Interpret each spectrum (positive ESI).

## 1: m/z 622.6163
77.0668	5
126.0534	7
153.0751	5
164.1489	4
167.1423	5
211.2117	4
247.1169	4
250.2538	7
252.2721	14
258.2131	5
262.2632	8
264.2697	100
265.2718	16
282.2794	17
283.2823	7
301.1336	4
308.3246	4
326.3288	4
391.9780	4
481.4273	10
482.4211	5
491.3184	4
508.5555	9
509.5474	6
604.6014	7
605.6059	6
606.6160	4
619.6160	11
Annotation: [M+H]+ of Cer 18:1;O2/22:0, C40H79NO3 (rule-based lipid annotation). Retention 10.1 min.
Peak assignments: 167.1423: C11H19O+; 250.2538: C17H32N+; 264.2697: C18H34N+; 282.2794: C18H36NO+; 604.6014: C40H78NO2+ loss of H2O

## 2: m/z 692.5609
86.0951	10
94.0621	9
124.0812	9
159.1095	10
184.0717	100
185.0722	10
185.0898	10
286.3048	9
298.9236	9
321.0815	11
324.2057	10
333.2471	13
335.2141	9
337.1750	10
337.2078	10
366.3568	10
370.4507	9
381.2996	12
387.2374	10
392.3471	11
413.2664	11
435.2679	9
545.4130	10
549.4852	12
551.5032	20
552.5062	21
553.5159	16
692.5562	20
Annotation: [M+H]+ of PC O-30:0, C38H78NO7P (rule-based lipid annotation). Retention 9.2 min.
Peak assignments: 184.0717: C9H12O4+•; 337.1750: C15H30O6P+; 413.2664: C19H42O7P+; 549.4852: C35H65O4+ loss of C3H14NO3P; 551.5032: C35H67O4+ loss of C3H12NO3P; 553.5159: C35H69O4+ loss of C3H10NO3P; 692.5562: C38H79NO7P+ precursor

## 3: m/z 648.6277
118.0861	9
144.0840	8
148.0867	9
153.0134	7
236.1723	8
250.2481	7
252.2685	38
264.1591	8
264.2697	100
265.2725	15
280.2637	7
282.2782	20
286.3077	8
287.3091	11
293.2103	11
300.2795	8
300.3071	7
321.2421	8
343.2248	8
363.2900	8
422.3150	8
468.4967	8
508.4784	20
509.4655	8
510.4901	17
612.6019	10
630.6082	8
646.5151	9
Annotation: Head-group and chain ions give ceramide: Cer 18:1;O2/24:1, C42H81NO3, [M+H]+. Retention 9.2 min.
Peak assignments: 118.0861: C5H12NO2+; 252.2685: C17H34N+; 264.2697: C18H34N+; 280.2637: C18H34NO+; 282.2782: C18H36NO+; 293.2103: C18H29O3+; 321.2421: C20H33O3+; 510.4901: C32H64NO3+ loss of C10H18

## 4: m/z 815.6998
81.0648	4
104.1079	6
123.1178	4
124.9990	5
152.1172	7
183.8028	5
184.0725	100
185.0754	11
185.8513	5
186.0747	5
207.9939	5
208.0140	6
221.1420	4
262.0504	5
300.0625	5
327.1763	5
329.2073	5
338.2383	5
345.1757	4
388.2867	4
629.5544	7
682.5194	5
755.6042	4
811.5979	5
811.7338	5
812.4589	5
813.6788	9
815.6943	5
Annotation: Level 3: SM 42:1;O2 | C47H95N2O6P | [M+H]+. Retention 11.3 min.
Peak assignments: 104.1079: C5H14NO+; 184.0725: C5H15NO4P+; 815.6943: C47H96N2O6P+ precursor

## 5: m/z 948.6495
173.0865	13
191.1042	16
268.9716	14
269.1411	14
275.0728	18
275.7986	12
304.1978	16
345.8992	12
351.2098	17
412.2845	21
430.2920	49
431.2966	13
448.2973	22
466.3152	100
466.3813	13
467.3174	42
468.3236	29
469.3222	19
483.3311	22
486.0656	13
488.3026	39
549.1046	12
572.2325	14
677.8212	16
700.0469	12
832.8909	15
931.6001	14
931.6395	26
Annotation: Ion formula C52H90N3O12+; adduct and structure open. This ion alone may not settle the call. Confidence 0.97. Retention 5.0 min.
Peak assignments: 191.1042: C10H13N3O+•; 269.1411: C17H19NO2+•; 275.0728: C6H15N2O10+; 412.2845: C26H38NO3+; 466.3152: C26H44NO6+; 466.3813: C30H48N3O+; 469.3222: C32H41N2O+; 483.3311: C27H47O7+

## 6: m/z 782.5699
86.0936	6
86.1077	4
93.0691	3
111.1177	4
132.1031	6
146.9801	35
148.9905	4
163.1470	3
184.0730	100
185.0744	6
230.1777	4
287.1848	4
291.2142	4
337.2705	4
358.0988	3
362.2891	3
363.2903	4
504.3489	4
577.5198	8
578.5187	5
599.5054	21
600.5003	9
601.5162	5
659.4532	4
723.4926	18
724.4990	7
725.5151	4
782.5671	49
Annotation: Ion formula C42H82NNaO8P+; adduct and structure open. Confidence 0.97. Retention 10.3 min.
Peak assignments: 363.2903: C23H39O3+; 599.5054: C39H67O4+ loss of C3H15NNaO4P; 723.4926: C39H73NaO8P+ loss of C3H9N; 782.5671: C42H82NNaO8P+ precursor

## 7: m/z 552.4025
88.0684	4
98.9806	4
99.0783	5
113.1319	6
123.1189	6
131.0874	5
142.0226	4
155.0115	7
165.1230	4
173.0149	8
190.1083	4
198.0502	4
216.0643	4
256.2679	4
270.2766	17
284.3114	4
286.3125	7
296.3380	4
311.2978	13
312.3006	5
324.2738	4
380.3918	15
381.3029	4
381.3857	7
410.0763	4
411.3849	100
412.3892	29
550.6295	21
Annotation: Fragments are those of a lysophosphatidylethanolamine. Mass fits LPE 23:0, C28H58NO7P, as [M+H]+. Retention 9.3 min.
Peak assignments: 113.1319: C8H17+; 190.1083: C8H16NO4+; 411.3849: C26H51O3+ loss of C2H8NO4P

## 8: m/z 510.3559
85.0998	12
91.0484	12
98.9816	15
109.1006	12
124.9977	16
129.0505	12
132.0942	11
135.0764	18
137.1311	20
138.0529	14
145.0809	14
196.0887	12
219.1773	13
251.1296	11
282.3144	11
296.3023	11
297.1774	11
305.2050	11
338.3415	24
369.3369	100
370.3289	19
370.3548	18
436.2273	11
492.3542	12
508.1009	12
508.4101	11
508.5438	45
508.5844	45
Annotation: Fragments are those of a lysophosphatidylethanolamine. Mass fits LPE 20:0, C25H52NO7P, as [M+H]+. Retention 8.1 min.
Peak assignments: 109.1006: C8H13+; 282.3144: C19H40N+; 338.3415: C22H44NO+ loss of C3H9O6P; 369.3369: C23H45O3+ loss of C2H8NO4P; 370.3289: C22H44NO3+ loss of C3H9O4P

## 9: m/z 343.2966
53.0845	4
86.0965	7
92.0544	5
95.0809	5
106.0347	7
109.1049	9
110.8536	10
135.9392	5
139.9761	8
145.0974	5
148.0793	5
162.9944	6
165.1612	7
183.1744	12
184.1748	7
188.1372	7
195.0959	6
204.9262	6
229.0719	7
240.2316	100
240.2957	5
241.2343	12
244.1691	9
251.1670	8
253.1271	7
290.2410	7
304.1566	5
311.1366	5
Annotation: Ion formula C19H39N2O3+; adduct and structure open. Class: Carboxylic acids and derivatives. Confidence 0.99. Retention 5.5 min.
Peak assignments: 86.0965: C5H12N+; 145.0974: C6H13N2O2+ loss of C13H26O; 183.1744: C12H23O+ loss of C7H16N2O2; 240.2316: C15H30NO+ loss of C4H9NO2

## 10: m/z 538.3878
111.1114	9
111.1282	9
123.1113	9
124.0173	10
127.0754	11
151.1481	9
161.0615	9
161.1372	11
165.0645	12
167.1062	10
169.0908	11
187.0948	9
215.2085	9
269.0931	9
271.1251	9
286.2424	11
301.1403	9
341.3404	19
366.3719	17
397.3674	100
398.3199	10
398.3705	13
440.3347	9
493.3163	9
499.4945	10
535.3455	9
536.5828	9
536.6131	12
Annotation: Lipid: LPE 22:0 (C27H56NO7P, [M+H]+). Retention 8.7 min.
Peak assignments: 127.0754: C7H11O2+; 151.1481: C11H19+; 167.1062: C10H15O2+; 269.0931: C13H18O4P+; 301.1403: C11H26O7P+; 341.3404: C22H45O2+ loss of C5H12NO5P; 366.3719: C24H48NO+ loss of C3H9O6P; 397.3674: C25H49O3+ loss of C2H8NO4P

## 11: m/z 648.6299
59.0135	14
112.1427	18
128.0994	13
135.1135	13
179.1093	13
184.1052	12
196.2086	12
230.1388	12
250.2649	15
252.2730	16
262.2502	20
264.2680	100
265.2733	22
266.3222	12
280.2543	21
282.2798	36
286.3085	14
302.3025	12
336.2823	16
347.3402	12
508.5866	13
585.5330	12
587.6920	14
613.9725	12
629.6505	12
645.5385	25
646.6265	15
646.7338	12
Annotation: ceramide; Cer 18:1;O2/24:1; C42H81NO3; [M+H]+. Retention 11.0 min.
Peak assignments: 59.0135: C2H3O2+; 264.2680: C18H34N+; 282.2798: C18H36NO+; 286.3085: C18H40NO+

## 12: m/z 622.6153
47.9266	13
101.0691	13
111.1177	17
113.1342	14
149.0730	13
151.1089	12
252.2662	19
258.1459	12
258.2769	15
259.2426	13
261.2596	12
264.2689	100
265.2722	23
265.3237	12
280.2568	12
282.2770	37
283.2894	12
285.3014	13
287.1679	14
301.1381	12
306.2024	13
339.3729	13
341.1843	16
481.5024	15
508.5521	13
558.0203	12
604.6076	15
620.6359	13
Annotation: [M+H]+ of Cer 18:1;O2/22:0, C40H79NO3 (rule-based lipid annotation). Retention 9.6 min.
Peak assignments: 111.1177: C8H15+; 259.2426: C19H31+; 264.2689: C18H34N+; 282.2770: C18H36NO+

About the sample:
Species named by the depositors: Pseudomonas aeruginosa group
Mass spectrometer: maXis
Material: sputum culture in artificial CF medium
Setting: pH 5
Health: cystic fibrosis
Project: WinCF pH Experiments
Repository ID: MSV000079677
